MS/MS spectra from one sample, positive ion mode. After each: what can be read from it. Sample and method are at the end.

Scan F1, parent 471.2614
351.1254   48
369.1383   42
387.1485   37
399.1677   50 = C25H23N2O3+ (C5H12 lost)
405.1558   56
427.1946   36
443.2305   370 = C28H31N2O3+ (C2H4 lost)
444.2358   116
445.2433   40 = C28H33N2O3+ (C2H2 lost)
471.2615   999 = C30H35N2O3+ (precursor)
Call: Composition C30H35N2O3+; not identified further. Class: Benzopyrans. Estimated probability 0.94. Retention 7.5 min.
Ranked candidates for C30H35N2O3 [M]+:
- CCOC(=O)c1ccccc1-c1c2ccc(=[N+](CC)CC)cc-2oc2cc(N(CC)CC)ccc12: 0.30
- none of these: 0.70

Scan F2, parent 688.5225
89.0616   80
113.1320   101 = C8H17+
117.0906   129 = C6H13O2+
127.1503   43
131.0707   66 = C6H11O3+
133.0858   999
134.0888   139
161.1205   44
169.1937   260 = C12H25+
170.1966   75
175.0969   48 = C8H15O4+
177.1105   916
178.1131   123
213.2195   228 = C14H29O+
219.1221   41 = C10H19O5+
221.1369   292 = C10H21O5+
239.1485   54 = C10H23O6+
257.2451   319 = C16H33O2+
258.2482   73
265.1617   145 = C12H25O6+
301.2711   204 = C18H37O3+
302.2756   67
309.1884   102
353.2160   41 = C16H33O8+
371.2238   52
459.2785   59 = C20H43O11+
503.3052   99 = C22H47O12+
504.3099   56
627.4709   40 = C32H67O11+ (C2H7NO lost)
671.4925   382 = C34H71O12+ (NH3 lost)
672.4938   201 = C33H70NO12+ (CH4 lost)
673.5003   42
688.5215   529 = C34H74NO12+ (precursor)
Call: Composition C34H74NO12+; not identified further. Class: Organooxygen compounds. Estimated probability 0.95. Retention 8.5 min.

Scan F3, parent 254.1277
140.9165   54
196.0894   51
197.0924   610
198.0970   188
225.0879   382
226.0954   999 = C13H12N3O+ (C2H4 lost)
227.0970   201
254.1252   777
Call: Neutral formula C15H15N3O ([M+H]+); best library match Ethacridine, SMILES CCOc1ccc2nc3cc(N)ccc3c(N)c2c1. Isomers are not excluded. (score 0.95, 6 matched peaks). Retention 4.4 min.

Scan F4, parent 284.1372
145.0749   425 = C9H9N2+
195.0900   999 = C13H11N2+ (C3H7NO2 lost)
196.0930   144
238.1292   49
284.1360   107 = C16H18N3O2+ (precursor)
Call: Ion C16H18N3O2+, likely [M+H]+ of C16H17N3O2; structure open. Class: Carboxylic acids and derivatives. Estimated probability 0.99. Retention 3.9 min.
Ranked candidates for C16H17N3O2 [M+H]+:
- CC(N=C(Nc1ccccc1)Nc1ccccc1)C(=O)O (in silico): 0.20
- none of these: 0.80

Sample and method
Source given for the study: Homo sapiens
Acquired on: maXis
This injection: health: no asthma; material: child mattress dust
Project: Mattress Dust
Tags: asthma
Repository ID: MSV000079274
